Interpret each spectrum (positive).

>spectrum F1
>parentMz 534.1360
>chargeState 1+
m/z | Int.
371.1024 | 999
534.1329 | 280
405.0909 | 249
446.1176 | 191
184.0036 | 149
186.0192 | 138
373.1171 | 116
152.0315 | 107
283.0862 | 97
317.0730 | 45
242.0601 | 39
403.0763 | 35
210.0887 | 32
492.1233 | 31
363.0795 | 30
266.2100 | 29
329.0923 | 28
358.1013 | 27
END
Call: Ion C22H29N3NaO7S2+, likely [M+Na]+ of C22H29N3O7S2; structure open. Class: Carboxylic acids and derivatives. (p = 0.91). RT 38.6 min.
Assigned peaks: 534.1329: C22H29N3NaO7S2+ precursor; 405.0909: C17H22N2NaO4S2+

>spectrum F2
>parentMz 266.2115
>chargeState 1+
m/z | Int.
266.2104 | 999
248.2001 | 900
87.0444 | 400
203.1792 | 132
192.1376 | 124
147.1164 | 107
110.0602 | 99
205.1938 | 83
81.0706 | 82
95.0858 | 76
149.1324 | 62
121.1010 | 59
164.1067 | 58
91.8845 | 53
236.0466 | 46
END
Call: Ion C16H28NO2+, likely [M+H]+ of C16H27NO2; structure open. (p = 0.86). RT 38.6 min.
Assigned peaks: 266.2104: C16H28NO2+ precursor; 248.2001: C16H26NO+ (loss of H2O); 205.1938: C15H25+ (loss of CH3NO2); 203.1792: C15H23+ (loss of CH5NO2); 192.1376: C12H18NO+ (loss of C4H10O); 164.1067: C10H14NO+; 149.1324: C11H17+; 147.1164: C11H15+; 121.1010: C9H13+; 110.0602: C6H8NO+; 95.0858: C7H11+; 87.0444: C4H7O2+; 81.0706: C6H9+

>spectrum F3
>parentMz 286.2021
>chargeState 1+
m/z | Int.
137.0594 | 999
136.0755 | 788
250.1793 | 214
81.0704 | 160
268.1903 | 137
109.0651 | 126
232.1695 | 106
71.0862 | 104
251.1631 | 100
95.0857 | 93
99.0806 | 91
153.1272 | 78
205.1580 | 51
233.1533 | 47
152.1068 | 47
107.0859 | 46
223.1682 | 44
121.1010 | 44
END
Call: The ion is C15H28NO4+. (p = 1.00). RT 38.6 min.
Assigned peaks: 268.1903: C15H26NO3+ (loss of H2O); 251.1631: C15H23O3+ (loss of H2O + NH3); 250.1793: C15H24NO2+ (loss of 2 H2O); 233.1533: C15H21O2+ (loss of 2 H2O + NH3); 232.1695: C15H22NO+ (loss of 3 H2O); 223.1682: C14H23O2+ (loss of CH5NO2); 205.1580: C14H21O+ (loss of CH7NO3); 153.1272: C10H17O+; 152.1068: C9H14NO+; 137.0594: C8H9O2+; 136.0755: C8H10NO+; 121.1010: C9H13+; 109.0651: C7H9O+; 107.0859: C8H11+; 99.0806: C6H11O+; 95.0857: C7H11+; 81.0704: C6H9+; 71.0862: C5H11+

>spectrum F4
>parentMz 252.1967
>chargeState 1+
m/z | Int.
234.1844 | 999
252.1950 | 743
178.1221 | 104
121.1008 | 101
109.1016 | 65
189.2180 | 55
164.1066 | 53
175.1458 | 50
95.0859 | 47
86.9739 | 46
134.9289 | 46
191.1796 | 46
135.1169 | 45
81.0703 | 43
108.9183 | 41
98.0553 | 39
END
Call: The ion is C15H26NO2+. (p = 1.00). RT 38.6 min.
Assigned peaks: 252.1950: C15H26NO2+ precursor; 234.1844: C15H24NO+ (loss of H2O); 191.1796: C14H23+ (loss of CH3NO2); 178.1221: C11H16NO+ (loss of C4H10O); 164.1066: C10H14NO+ (loss of C5H12O); 135.1169: C10H15+; 121.1008: C9H13+; 109.1016: C8H13+; 95.0859: C7H11+; 81.0703: C6H9+

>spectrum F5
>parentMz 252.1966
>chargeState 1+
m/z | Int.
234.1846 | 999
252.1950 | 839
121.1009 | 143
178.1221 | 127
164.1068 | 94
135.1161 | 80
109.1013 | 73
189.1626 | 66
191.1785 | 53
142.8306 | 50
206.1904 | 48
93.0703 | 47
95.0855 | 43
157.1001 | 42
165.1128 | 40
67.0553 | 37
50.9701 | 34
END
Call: The ion is C15H26NO2+. (p = 1.00). RT 38.6 min.
Assigned peaks: 252.1950: C15H26NO2+ precursor; 234.1846: C15H24NO+ (loss of H2O); 206.1904: C14H24N+ (loss of CH2O2); 191.1785: C14H23+ (loss of CH3NO2); 189.1626: C14H21+ (loss of CH5NO2); 178.1221: C11H16NO+ (loss of C4H10O); 164.1068: C10H14NO+ (loss of C5H12O); 157.1001: C12H13+ (loss of C3H13NO2); 135.1161: C10H15+; 121.1009: C9H13+; 109.1013: C8H13+; 95.0855: C7H11+; 93.0703: C7H9+

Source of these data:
Source: Streptomyces coelicolor
Mass spectrometer: Diones UltiMate 3000
Preparation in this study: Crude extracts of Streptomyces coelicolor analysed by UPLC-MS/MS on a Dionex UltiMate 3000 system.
Dataset: Streptomyces data August 2019
